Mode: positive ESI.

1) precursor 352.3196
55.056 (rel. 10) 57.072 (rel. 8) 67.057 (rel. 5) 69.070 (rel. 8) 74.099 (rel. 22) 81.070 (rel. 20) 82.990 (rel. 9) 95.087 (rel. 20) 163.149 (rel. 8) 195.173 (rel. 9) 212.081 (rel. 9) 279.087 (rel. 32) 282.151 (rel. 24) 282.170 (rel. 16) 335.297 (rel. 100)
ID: The ion is C22H42NO2+. Estimated probability 0.94. Eluted at 32.8 min.
Annotated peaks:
m/z 69.070 C5H9+
m/z 81.070 C6H9+
m/z 95.087 C7H11+
m/z 163.149 C12H19+
m/z 335.297 C22H39O2+

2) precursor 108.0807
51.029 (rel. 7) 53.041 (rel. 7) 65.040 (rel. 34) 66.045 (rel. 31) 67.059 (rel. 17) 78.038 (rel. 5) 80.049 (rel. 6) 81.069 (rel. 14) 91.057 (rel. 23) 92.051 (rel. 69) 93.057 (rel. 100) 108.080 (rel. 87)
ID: Likely formula C7H9N ([M+H]+, ion C7H10N+). Likely class: Pyridines and derivatives. Estimated probability 0.90. Eluted at 31.2 min.
Annotated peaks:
m/z 80.049 C5H6N+
m/z 81.069 C6H9+
m/z 92.051 C6H6N+
m/z 93.057 C6H7N+•
m/z 108.080 precursor

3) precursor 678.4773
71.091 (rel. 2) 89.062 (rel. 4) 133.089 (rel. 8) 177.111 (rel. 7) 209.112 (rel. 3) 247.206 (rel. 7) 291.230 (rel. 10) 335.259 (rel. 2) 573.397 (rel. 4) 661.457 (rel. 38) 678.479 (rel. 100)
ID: The ion is C35H68NO11+. Estimated probability 1.00. Eluted at 31.7 min.
Annotated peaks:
m/z 177.111 C8H17O4+
m/z 247.206 C17H27O+
m/z 335.259 C21H35O3+
m/z 573.397 C31H57O9+
m/z 661.457 C35H65O11+
m/z 678.479 precursor

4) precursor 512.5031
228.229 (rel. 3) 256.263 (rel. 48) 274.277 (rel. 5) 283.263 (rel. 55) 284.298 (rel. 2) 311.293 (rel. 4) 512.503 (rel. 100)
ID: The ion is C32H66NO3+. Estimated probability 0.99. Eluted at 34.4 min.
Annotated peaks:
m/z 256.263 C16H34NO+
m/z 283.263 C18H35O2+
m/z 311.293 C20H39O2+
m/z 512.503 precursor

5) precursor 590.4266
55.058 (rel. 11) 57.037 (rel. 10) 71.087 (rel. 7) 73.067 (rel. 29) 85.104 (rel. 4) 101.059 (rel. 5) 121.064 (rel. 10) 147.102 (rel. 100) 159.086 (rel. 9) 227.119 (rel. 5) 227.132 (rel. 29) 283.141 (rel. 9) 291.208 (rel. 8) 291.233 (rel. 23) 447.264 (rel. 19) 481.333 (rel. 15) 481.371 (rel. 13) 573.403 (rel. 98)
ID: The ion is C31H60NO9+. Estimated probability 0.98. Eluted at 30.8 min.
Annotated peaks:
m/z 121.064 C8H9O+
m/z 147.102 C7H15O3+
m/z 227.132 C15H17NO+•
m/z 283.141 C11H23O8+
m/z 291.233 C19H31O2+
m/z 573.403 C31H57O9+

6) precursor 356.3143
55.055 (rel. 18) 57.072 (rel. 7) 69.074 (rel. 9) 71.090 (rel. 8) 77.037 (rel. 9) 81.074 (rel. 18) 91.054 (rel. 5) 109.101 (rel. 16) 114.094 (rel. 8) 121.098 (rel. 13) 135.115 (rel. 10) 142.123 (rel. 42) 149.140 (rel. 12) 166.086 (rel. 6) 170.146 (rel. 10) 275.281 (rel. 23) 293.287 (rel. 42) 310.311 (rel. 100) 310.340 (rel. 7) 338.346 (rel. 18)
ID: The ion is C21H42NO3+. Estimated probability 0.93. Eluted at 33.3 min.
Annotated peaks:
m/z 55.055 C4H7+
m/z 91.054 C7H7+
m/z 109.101 C8H13+
m/z 142.123 C8H16NO+
m/z 293.287 C20H37O+
m/z 310.311 C20H40NO+

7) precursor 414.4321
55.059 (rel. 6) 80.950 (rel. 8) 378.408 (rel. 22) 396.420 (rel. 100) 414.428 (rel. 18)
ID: The ion is C26H56NO2+. Estimated probability 0.92. Eluted at 34.2 min.
Candidates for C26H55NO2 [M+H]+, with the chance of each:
24-(2-hydroxyethylamino)tetracosan-1-ol, OCCCCCCCCCCCCCCCCCCCCCCCCNCCO: 0.09
22-(4-hydroxybutylamino)docosan-1-ol, OCCCCCCCCCCCCCCCCCCCCCCNCCCCO: 0.04
something else: 0.87
Annotated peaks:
m/z 378.408 C26H52N+
m/z 396.420 C26H54NO+
m/z 414.428 precursor

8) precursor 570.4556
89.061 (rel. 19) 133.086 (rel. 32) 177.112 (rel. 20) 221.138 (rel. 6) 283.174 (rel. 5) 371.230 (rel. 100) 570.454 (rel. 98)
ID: Likely formula C29H60O9 ([M+NH4]+, ion C29H64NO9+). Estimated probability 0.94. Eluted at 33.0 min.
Candidates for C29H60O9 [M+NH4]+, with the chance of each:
CCCCCCCCCCCC(C)OCCOCCOCCOCCOCCOCCOCCOCCO: 0.23
CCCCCCCCCCCCCOCCOCCOCCOCCOCCOCCOCCOCCO: 0.06
CCCCCCC(CCCCCC)OCCOCCOCCOCCOCCOCCOCCOCCO (in silico): 0.03
something else: 0.68
Annotated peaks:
m/z 89.061 C4H9O2+
m/z 133.086 C6H13O3+
m/z 177.112 C8H17O4+
m/z 221.138 C10H21O5+
m/z 283.174 C12H27O7+
m/z 371.230 C16H35O9+
m/z 570.454 precursor

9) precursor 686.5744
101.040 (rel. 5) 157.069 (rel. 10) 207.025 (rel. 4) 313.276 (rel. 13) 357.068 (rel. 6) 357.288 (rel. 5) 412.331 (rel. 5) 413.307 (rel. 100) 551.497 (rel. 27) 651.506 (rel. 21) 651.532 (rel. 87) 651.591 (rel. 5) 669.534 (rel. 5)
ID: Head-group and chain ions give diacylglycerol: DG 16:0_24:6, C43H72O5, [M+NH4]+. Eluted at 34.0 min.
Annotated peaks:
m/z 313.276 C19H37O3+
m/z 413.307 C27H41O3+
m/z 651.532 C43H71O4+

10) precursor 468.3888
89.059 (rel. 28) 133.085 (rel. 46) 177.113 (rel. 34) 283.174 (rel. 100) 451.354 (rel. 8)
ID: Likely formula C24H50O7 ([M+NH4]+, ion C24H54NO7+). Likely class: Organooxygen compounds. Estimated probability 0.95. Eluted at 32.2 min.
Candidates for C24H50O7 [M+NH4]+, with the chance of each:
Hexaethylene glycol monododecyl ether, CCCCCCCCCCCCOCCOCCOCCOCCOCCOCCO: 0.45
CCCCCCCCCCC(C)OCCOCCOCCOCCOCCOCCO (in silico): 0.04
CCCCCCCC(CCCC)OCCOCCOCCOCCOCCOCCO: 0.03
something else: 0.48
Annotated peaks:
m/z 283.174 C12H27O7+

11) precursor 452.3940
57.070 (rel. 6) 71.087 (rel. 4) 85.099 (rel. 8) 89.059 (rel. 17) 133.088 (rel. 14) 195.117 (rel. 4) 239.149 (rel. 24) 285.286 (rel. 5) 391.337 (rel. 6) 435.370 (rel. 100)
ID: Likely formula C24H50O6 ([M+NH4]+, ion C24H54NO6+). Likely class: Organooxygen compounds. Estimated probability 0.90. Eluted at 34.3 min.
Candidates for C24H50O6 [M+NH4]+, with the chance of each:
CCCCCCCCCCCCCCOCCOCCOCCOCCOCCO: 0.54
something else: 0.46
Annotated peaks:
m/z 57.070 C4H9+
m/z 239.149 C10H23O6+
m/z 435.370 C24H51O6+

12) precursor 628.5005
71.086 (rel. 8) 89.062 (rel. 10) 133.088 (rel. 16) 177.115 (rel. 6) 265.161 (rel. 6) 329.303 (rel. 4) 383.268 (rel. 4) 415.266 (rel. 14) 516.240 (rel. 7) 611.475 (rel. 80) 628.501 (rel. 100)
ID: Likely formula C32H66O10 ([M+NH4]+, ion C32H70NO10+). Likely class: Organooxygen compounds. Estimated probability 0.95. Eluted at 34.2 min.
Candidates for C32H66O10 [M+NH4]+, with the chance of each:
CCCCCCCCCCCCCCOCCOCCOCCOCCOCCOCCOCCOCCOCCO: 0.46
something else: 0.54
Annotated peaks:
m/z 71.086 C5H11+
m/z 329.303 C20H41O3+
m/z 611.475 C32H67O10+
m/z 628.501 precursor

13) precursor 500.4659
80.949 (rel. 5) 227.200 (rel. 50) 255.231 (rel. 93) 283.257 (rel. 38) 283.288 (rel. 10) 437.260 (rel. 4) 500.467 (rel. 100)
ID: The ion is C30H62NO4+. Estimated probability 0.99. Eluted at 34.0 min.
Annotated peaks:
m/z 227.200 C14H27O2+
m/z 255.231 C16H31O2+
m/z 500.467 precursor

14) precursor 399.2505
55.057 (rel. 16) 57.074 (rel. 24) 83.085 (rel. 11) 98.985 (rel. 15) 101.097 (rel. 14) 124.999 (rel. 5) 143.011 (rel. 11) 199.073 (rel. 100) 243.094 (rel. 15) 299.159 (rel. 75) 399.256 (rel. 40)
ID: [M+H]+ of Tri(butoxyethyl)phosphate (C18H39O7P); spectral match. O(CCCC)CCOP(=O)(OCCOCCCC)OCCOCCCC. (Organic acids and derivatives / Organic phosphoric acids and derivatives). Eluted at 30.6 min.
Annotated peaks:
m/z 83.085 C6H11+
m/z 98.985 H4O4P+
m/z 101.097 C6H13O+
m/z 124.999 C2H6O4P+
m/z 143.011 C2H8O5P+
m/z 199.073 C6H16O5P+
m/z 399.256 precursor

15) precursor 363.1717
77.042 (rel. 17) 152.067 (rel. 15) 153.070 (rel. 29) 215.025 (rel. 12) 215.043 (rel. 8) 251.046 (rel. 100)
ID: C20H27O4P, seen as [M+H]+. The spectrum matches 2-Ethylhexyl diphenyl phosphate, CCCCC(CC)COP(=O)(Oc1ccccc1)Oc1ccccc1 (MSI level 2). Compound class: Organic acids and derivatives > Organic phosphoric acids and derivatives. Eluted at 32.8 min.
Annotated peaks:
m/z 153.070 C12H9+
m/z 251.046 C12H12O4P+

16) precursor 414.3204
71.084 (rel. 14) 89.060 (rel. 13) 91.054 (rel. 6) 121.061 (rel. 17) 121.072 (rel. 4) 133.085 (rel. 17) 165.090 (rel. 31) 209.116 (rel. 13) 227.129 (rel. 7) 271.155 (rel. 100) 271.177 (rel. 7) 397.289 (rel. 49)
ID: Likely formula C23H40O5 ([M+NH4]+, ion C23H44NO5+). Estimated probability 0.95. Eluted at 31.8 min.
Candidates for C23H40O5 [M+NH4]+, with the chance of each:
CCCCCCC(C)(C)c1ccc(OCCOCCOCCOCCO)cc1: 0.30
something else: 0.70
Annotated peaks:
m/z 91.054 C7H7+
m/z 209.116 C12H17O3+
m/z 227.129 C12H19O4+
m/z 271.155 C14H23O5+

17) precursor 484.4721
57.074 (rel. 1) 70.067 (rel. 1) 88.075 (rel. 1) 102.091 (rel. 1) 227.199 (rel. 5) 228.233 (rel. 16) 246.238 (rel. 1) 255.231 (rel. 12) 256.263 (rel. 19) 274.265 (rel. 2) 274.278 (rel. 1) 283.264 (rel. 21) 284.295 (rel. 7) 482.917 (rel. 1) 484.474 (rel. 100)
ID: Tentative composition C30H62NO3+. Estimated probability 0.75. Eluted at 33.9 min.
Annotated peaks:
m/z 88.075 C4H10NO+
m/z 102.091 C5H12NO+
m/z 227.199 C14H27O2+
m/z 228.233 C14H30NO+
m/z 255.231 C16H31O2+
m/z 256.263 C16H34NO+
m/z 283.264 C18H35O2+
m/z 284.295 C18H38NO+
m/z 484.474 precursor

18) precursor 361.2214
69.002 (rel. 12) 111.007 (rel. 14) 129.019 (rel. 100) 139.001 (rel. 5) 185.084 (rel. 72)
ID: Putatively Tributyl citrate (C18H32O7, [M+H]+): C(CCC)OC(=O)C(O)(CC(=O)OCCCC)CC(=O)OCCCC. Belongs to Organic acids and derivatives / Carboxylic acids and derivatives. Eluted at 31.0 min.
Annotated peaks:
m/z 111.007 C5H3O3+
m/z 129.019 C5H5O4+

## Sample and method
Source given for the study: vinegar
Instrument: Agilent 5977B,  TripleTOF5600
This injection: material: commercial vinegar
Dataset: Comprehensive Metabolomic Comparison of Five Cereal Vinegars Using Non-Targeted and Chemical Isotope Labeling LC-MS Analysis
